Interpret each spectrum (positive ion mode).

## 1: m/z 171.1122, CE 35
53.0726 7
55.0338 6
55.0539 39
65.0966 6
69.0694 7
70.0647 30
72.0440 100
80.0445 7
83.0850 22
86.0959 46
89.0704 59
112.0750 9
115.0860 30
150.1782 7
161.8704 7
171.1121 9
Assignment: Ion formula C8H15N2O2+; adduct and structure open. (p = 0.99). tR 171 s.
Peak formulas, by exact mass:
55.0539 C4H7+
69.0694 C5H9+
70.0647 C4H8N+
72.0440 C3H6NO+
83.0850 C6H11+
86.0959 C5H12N+
89.0704 C3H9N2O+
112.0750 C6H10NO+
115.0860 C5H11N2O+
171.1121 C8H15N2O2+ (precursor)

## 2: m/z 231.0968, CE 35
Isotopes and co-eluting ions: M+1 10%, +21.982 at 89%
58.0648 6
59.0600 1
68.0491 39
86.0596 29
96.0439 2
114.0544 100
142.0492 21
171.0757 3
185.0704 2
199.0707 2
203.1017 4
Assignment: C9H15N2O5+; most likely C9H14N2O5 as [M+H]+. No structure assigned. (p = 0.98). tR 174 s.
Ranked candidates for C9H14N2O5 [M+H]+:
COC(=O)CNC(=O)C1CC(O)CN1C=O (in silico) 0.15
CC(NC(=O)C1CC(O)CN1C=O)C(=O)O (in silico) 0.03
something else 0.82
Peak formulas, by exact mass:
58.0648 C3H8N+
68.0491 C4H6N+
86.0596 C4H8NO+
114.0544 C5H8NO2+
142.0492 C6H8NO3+
203.1017 C8H15N2O4+

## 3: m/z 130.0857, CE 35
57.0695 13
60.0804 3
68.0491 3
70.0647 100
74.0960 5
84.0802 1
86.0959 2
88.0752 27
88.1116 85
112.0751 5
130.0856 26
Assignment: C6H12NO2+; most likely C6H11NO2 as [M+H]+. No structure assigned. (p = 0.93). tR 175 s.
Peak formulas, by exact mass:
57.0695 C4H9+
70.0647 C4H8N+
74.0960 C4H12N+
88.0752 C4H10NO+
112.0751 C6H10NO+
130.0856 C6H12NO2+ (precursor)

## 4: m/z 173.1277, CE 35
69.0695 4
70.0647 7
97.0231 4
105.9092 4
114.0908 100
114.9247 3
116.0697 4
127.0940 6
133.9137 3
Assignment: C8H17N2O2+; most likely C8H16N2O2 as [M+H]+. No structure assigned. (p = 0.93). tR 175 s.
Peak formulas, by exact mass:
69.0695 C5H9+
70.0647 C4H8N+
114.0908 C6H12NO+
116.0697 C5H10NO2+

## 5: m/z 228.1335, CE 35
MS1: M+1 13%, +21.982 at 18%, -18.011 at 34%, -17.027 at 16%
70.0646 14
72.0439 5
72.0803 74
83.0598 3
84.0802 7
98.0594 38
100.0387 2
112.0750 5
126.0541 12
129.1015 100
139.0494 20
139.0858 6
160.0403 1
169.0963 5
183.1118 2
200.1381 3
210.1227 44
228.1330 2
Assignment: Ion formula C10H18N3O3+; adduct and structure open. (p = 0.99). tR 172 s.
Peak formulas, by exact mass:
70.0646 C4H8N+
72.0439 C3H6NO+
72.0803 C4H10N+
84.0802 C5H10N+
98.0594 C5H8NO+
112.0750 C6H10NO+
126.0541 C6H8NO2+
129.1015 C6H13N2O+
139.0494 C6H7N2O2+
139.0858 C7H11N2O+
169.0963 C8H13N2O2+
210.1227 C10H16N3O2+
228.1330 C10H18N3O3+ (precursor)

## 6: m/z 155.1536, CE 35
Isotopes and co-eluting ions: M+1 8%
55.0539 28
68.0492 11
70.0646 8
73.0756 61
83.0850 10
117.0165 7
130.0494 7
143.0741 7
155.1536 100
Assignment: C9H19N2+; most likely C9H18N2 as [M+H]+. No structure assigned. (p = 0.82). tR 166 s.
Peak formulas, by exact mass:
55.0539 C4H7+
68.0492 C4H6N+
70.0646 C4H8N+
73.0756 C3H9N2+
83.0850 C6H11+
155.1536 C9H19N2+ (precursor)

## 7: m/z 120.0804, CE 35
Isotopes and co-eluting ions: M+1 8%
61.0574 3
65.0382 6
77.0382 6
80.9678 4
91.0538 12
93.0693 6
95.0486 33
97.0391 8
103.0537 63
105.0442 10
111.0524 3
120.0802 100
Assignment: Ion formula C8H10N+; adduct and structure open. May be an in-source fragment. (p = 1.00). tR 166 s.
Peak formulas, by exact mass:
65.0382 C5H5+
77.0382 C6H5+
91.0538 C7H7+
93.0693 C7H9+
103.0537 C8H7+
120.0802 C8H10N+ (precursor)

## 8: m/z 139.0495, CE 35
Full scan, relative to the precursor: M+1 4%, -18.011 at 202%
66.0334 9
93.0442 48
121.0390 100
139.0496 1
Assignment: C6H7N2O2+; most likely C6H6N2O2 as [M+H]+. No structure assigned. (p = 1.00). tR 169 s.
Ranked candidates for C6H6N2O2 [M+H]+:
Urocanic acid, O=C(O)C=Cc1cnc[nH]1 0.24
2-aminonicotinic acid, Nc1ncccc1C(=O)O 0.09
something else 0.67
Peak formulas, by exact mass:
66.0334 C4H4N+
93.0442 C5H5N2+
121.0390 C6H5N2O+
139.0496 C6H7N2O2+ (precursor)

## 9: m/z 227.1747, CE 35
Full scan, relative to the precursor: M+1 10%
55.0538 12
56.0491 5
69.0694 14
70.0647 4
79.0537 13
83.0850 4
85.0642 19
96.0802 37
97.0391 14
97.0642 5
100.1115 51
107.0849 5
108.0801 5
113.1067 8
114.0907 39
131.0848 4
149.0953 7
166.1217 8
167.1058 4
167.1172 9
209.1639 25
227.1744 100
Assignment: Ion formula C12H23N2O2+; adduct and structure open. (p = 0.96). tR 167 s.
Peak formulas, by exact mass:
55.0538 C4H7+
56.0491 C3H6N+
69.0694 C5H9+
70.0647 C4H8N+
79.0537 C6H7+
83.0850 C6H11+
85.0642 C5H9O+
96.0802 C6H10N+
97.0391 C4H5N2O+
97.0642 C6H9O+
100.1115 C6H14N+
107.0849 C8H11+
108.0801 C7H10N+
113.1067 C6H13N2+
114.0907 C6H12NO+
131.0848 C10H11+
149.0953 C10H13O+
166.1217 C10H16NO+
167.1058 C10H15O2+
167.1172 C9H15N2O+
209.1639 C12H21N2O+
227.1744 C12H23N2O2+ (precursor)

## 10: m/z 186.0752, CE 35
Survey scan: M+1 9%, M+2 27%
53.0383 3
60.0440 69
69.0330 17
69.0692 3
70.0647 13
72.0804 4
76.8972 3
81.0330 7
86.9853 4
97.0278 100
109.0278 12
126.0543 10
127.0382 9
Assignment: Ion formula C8H12NO4+; adduct and structure open. (p = 1.00). tR 170 s.
Peak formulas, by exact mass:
60.0440 C2H6NO+
69.0330 C4H5O+
70.0647 C4H8N+
72.0804 C4H10N+
81.0330 C5H5O+
97.0278 C5H5O2+
109.0278 C6H5O2+
126.0543 C6H8NO2+
127.0382 C6H7O3+

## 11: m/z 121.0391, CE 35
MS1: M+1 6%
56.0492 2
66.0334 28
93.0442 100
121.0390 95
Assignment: Ion formula C6H5N2O+; adduct and structure open. (p = 1.00). tR 169 s.
Ranked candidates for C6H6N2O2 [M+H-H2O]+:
Urocanic acid, O=C(O)C=Cc1cnc[nH]1 0.30
something else 0.70
Peak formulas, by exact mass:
66.0334 C4H4N+
93.0442 C5H5N2+
121.0390 C6H5N2O+ (precursor)

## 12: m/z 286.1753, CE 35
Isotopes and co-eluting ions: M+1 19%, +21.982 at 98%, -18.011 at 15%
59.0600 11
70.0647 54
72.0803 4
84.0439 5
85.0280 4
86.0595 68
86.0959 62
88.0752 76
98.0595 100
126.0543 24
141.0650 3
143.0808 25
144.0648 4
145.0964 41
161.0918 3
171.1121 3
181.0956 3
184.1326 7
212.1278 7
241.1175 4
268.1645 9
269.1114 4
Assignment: C13H24N3O4+; most likely C13H23N3O4 as [M+H]+. No structure assigned. (p = 0.77). tR 178 s.
Peak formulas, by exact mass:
59.0600 C2H7N2+
70.0647 C4H8N+
84.0439 C4H6NO+
85.0280 C4H5O2+
86.0595 C4H8NO+
86.0959 C5H12N+
88.0752 C4H10NO+
98.0595 C5H8NO+
126.0543 C6H8NO2+
143.0808 C6H11N2O2+
144.0648 C6H10NO3+
145.0964 C6H13N2O2+
184.1326 C10H18NO2+
212.1278 C11H18NO3+
268.1645 C13H22N3O3+

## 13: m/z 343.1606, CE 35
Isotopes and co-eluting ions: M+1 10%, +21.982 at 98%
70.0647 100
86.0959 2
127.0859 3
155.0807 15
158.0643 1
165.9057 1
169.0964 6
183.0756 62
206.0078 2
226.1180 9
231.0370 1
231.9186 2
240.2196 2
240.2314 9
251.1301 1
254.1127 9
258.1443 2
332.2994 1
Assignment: Ion formula C14H23N4O6+; adduct and structure open. (p = 0.92). tR 178 s.
Peak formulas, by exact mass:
70.0647 C4H8N+
155.0807 C7H11N2O2+
169.0964 C8H13N2O2+
183.0756 C8H11N2O3+
226.1180 C10H16N3O3+
254.1127 C11H16N3O4+

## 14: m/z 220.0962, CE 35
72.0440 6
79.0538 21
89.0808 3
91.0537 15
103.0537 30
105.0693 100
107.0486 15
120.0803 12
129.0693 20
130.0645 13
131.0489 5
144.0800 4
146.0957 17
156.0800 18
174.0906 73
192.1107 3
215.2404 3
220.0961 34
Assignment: Ion formula C12H14NO3+; adduct and structure open. (p = 0.99). tR 166 s.
Peak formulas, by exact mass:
72.0440 C3H6NO+
79.0538 C6H7+
91.0537 C7H7+
103.0537 C8H7+
105.0693 C8H9+
107.0486 C7H7O+
120.0803 C8H10N+
129.0693 C10H9+
130.0645 C9H8N+
131.0489 C9H7O+
146.0957 C10H12N+
156.0800 C11H10N+
174.0906 C11H12NO+
220.0961 C12H14NO3+ (precursor)

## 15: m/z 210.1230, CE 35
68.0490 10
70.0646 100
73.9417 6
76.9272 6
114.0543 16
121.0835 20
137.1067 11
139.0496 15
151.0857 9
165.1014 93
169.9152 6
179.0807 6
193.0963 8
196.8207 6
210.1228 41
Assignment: Ion formula C10H16N3O2+; adduct and structure open. Class: Carboxylic acids and derivatives. (p = 0.99). tR 170 s.
Peak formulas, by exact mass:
68.0490 C4H6N+
70.0646 C4H8N+
114.0543 C5H8NO2+
137.1067 C8H13N2+
139.0496 C6H7N2O2+
151.0857 C8H11N2O+
165.1014 C9H13N2O+
179.0807 C9H11N2O2+
193.0963 C10H13N2O2+
210.1228 C10H16N3O2+ (precursor)

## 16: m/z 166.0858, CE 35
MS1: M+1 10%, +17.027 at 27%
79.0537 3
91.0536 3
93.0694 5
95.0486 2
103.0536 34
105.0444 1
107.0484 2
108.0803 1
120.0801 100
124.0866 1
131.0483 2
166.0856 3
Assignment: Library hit: Phenylalanine; C9H11NO2; [M+H]+; NC(Cc1ccccc1)C(=O)O. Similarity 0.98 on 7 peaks. tR 166 s.
Peak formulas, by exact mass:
79.0537 C6H7+ (*c1ccccc1)
91.0536 C7H7+ benzyl/tropylium
93.0694 C7H9+ (*Cc1ccccc1)
95.0486 C6H7O+
103.0536 C8H7+
107.0484 C7H7O+
120.0801 C8H10N+ phenylalanine immonium
166.0856 C9H12NO2+ (precursor)

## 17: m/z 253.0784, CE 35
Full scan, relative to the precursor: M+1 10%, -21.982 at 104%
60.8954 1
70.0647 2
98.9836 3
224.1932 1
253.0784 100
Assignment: C9H14N2NaO5+; most likely C9H14N2O5 as [M+Na]+. No structure assigned. Class: Carboxylic acids and derivatives. Another ion of the same compound would help confirm this. (p = 0.91). tR 175 s.
Peak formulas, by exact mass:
70.0647 C4H8N+
253.0784 C9H14N2NaO5+ (precursor)

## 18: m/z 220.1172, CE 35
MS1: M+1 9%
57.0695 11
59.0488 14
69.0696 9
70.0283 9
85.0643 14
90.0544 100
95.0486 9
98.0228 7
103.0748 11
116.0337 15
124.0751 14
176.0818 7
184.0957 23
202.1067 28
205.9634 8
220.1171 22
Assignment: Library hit: pantothenic acid; C9H17NO5; [M+H]+; CC(C)(CO)C(O)C(=O)NCCC(=O)O. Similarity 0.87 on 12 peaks. tR 179 s.
Peak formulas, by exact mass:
57.0695 C4H9+
59.0488 C3H7O+
69.0696 C5H9+
70.0283 C3H4NO+
85.0643 C5H9O+
90.0544 C3H8NO2+
95.0486 C6H7O+
98.0228 C4H4NO2+
103.0748 C5H11O2+ (*C(O)C(C)(C)CO)
116.0337 C4H6NO3+ (*C(=O)NCCC(=O)O)
124.0751 C7H10NO+
184.0957 C9H14NO3+
202.1067 C9H16NO4+
220.1171 C9H18NO5+ (precursor)

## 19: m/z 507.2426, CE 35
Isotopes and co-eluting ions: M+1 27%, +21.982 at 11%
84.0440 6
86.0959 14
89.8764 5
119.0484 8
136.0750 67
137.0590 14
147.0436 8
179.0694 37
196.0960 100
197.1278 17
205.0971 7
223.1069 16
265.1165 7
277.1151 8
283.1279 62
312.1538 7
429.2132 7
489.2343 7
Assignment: C24H35N4O8+; most likely C24H34N4O8 as [M+H]+. No structure assigned. (p = 0.96). tR 172 s.
Ranked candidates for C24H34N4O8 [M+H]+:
COC(=O)C(Cc1ccc(O)cc1)NC(=O)C(CO)NC(=O)C(CC(C)C)NC(=O)C1CCC(=O)N1 (in silico) 0.07
CCC(C)C(NC(=O)C1CCC(=O)N1)C(=O)NC(CO)C(=O)NC(Cc1ccc(O)cc1)C(=O)OC (in silico) 0.04
something else 0.89
Peak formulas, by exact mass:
84.0440 C4H6NO+
86.0959 C5H12N+
119.0484 C8H7O+
136.0750 C8H10NO+
137.0590 C8H9O2+
147.0436 C9H7O2+
179.0694 C10H11O3+
196.0960 C10H14NO3+
197.1278 C10H17N2O2+
223.1069 C11H15N2O3+
265.1165 C13H17N2O4+
283.1279 C13H19N2O5+
312.1538 C14H22N3O5+

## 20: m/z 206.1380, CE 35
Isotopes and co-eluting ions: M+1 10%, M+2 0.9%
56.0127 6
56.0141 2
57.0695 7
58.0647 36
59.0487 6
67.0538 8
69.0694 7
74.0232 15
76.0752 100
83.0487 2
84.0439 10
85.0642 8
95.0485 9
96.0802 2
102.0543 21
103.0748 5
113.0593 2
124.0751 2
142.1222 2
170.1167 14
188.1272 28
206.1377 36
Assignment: [M+H]+ of Dexpanthenol (C9H19NO4); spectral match. C(CCO)NC(=O)C(O)C(C)(C)CO. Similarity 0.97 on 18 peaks. tR 171 s.
Peak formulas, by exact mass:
56.0127 C2H2NO+
57.0695 C4H9+
58.0647 C3H8N+
59.0487 C3H7O+
67.0538 C5H7+
69.0694 C5H9+
74.0232 C2H4NO2+
76.0752 C3H10NO+
84.0439 C4H6NO+
85.0642 C5H9O+
95.0485 C6H7O+
102.0543 C4H8NO2+ (*C(=O)NCCCO)
103.0748 C5H11O2+ (*C(O)C(C)(C)CO)
124.0751 C7H10NO+
170.1167 C9H16NO2+
188.1272 C9H18NO3+
206.1377 C9H20NO4+ (precursor)

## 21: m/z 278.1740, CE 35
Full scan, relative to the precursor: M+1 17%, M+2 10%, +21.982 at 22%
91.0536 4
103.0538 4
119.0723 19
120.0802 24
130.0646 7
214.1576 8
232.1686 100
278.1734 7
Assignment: C16H24NO3+; most likely C16H23NO3 as [M+H]+. No structure assigned. (p = 1.00). tR 171 s.
Ranked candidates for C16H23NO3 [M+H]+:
CCCCCC(=O)CNC(Cc1ccccc1)C(=O)O (in silico) 0.18
something else 0.82
Peak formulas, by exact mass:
91.0536 C7H7+
119.0723 C8H9N+•
120.0802 C8H10N+
130.0646 C9H8N+
214.1576 C15H20N+
232.1686 C15H22NO+
278.1734 C16H24NO3+ (precursor)

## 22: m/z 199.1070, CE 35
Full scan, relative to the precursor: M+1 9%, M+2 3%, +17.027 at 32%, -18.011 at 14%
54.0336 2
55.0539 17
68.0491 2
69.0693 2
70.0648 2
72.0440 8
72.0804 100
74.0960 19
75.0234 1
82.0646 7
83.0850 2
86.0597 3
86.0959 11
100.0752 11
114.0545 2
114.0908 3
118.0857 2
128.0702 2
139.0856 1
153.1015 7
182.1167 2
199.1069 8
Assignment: Ion formula C9H15N2O3+; adduct and structure open. (p = 1.00). tR 167 s.
Peak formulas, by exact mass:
55.0539 C4H7+
72.0440 C3H6NO+
72.0804 C4H10N+
74.0960 C4H12N+
82.0646 C5H8N+
86.0959 C5H12N+
100.0752 C5H10NO+
153.1015 C8H13N2O+
199.1069 C9H15N2O3+ (precursor)

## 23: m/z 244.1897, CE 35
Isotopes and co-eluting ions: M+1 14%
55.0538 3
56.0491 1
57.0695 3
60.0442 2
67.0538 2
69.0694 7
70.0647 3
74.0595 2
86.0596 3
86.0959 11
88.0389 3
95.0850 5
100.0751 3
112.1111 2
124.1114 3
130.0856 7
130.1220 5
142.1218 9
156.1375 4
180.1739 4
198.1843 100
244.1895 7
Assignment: C13H26NO3+; most likely C13H25NO3 as [M+H]+. No structure assigned. (p = 0.96). tR 170 s.
Peak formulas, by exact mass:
69.0694 C5H9+
86.0959 C5H12N+
95.0850 C7H11+
130.0856 C6H12NO2+
130.1220 C7H16NO+
142.1218 C8H16NO+
198.1843 C12H24NO+
244.1895 C13H26NO3+ (precursor)

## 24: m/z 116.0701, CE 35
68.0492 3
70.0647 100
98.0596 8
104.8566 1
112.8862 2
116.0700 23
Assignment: Ion formula C5H10NO2+; adduct and structure open. Class: Carboxylic acids and derivatives. (p = 1.00). tR 170 s.
Peak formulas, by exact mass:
70.0647 C4H8N+
98.0596 C5H8NO+
116.0700 C5H10NO2+ (precursor)

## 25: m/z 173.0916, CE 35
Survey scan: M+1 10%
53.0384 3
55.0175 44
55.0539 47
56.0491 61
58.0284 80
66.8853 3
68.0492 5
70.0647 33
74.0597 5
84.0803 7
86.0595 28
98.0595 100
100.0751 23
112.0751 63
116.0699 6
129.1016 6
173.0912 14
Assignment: Ion formula C7H13N2O3+; adduct and structure open. (p = 0.99). tR 167 s.
Peak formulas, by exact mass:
55.0175 C3H3O+
55.0539 C4H7+
56.0491 C3H6N+
58.0284 C2H4NO+
68.0492 C4H6N+
70.0647 C4H8N+
74.0597 C3H8NO+
84.0803 C5H10N+
86.0595 C4H8NO+
98.0595 C5H8NO+
100.0751 C5H10NO+
112.0751 C6H10NO+
116.0699 C5H10NO2+
129.1016 C6H13N2O+
173.0912 C7H13N2O3+ (precursor)

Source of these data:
Species: Homo sapiens
Mass spectrometer: Obitrap ID-X Tribrid
Sample metadata: method: HILIC, positive ESI, metabolomics; material: tibial bone; clinical group: deceased body donor; time: 2-10 days (fresh, pre-placement); decomposition stage: Fresh
Title: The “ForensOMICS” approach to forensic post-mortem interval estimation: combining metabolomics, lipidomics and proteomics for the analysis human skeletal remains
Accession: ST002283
